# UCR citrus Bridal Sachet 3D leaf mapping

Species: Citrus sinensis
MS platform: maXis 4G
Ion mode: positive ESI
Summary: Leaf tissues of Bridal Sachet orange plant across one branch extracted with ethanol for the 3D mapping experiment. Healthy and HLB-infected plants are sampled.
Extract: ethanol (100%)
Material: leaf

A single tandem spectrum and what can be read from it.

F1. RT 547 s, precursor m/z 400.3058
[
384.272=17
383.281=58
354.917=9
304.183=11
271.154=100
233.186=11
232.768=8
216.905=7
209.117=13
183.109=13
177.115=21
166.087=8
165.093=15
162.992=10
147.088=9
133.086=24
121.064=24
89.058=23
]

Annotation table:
F1 (400.3058): Ion formula C22H42NO5+; adduct and structure open.
Assigned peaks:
- 121.064 C8H9O+
- 209.117 C12H17O3+
- 271.154 C14H23O5+
- 383.281 C22H39O5+ (NH3 lost)
- 384.272 C21H38NO5+ (CH4 lost)
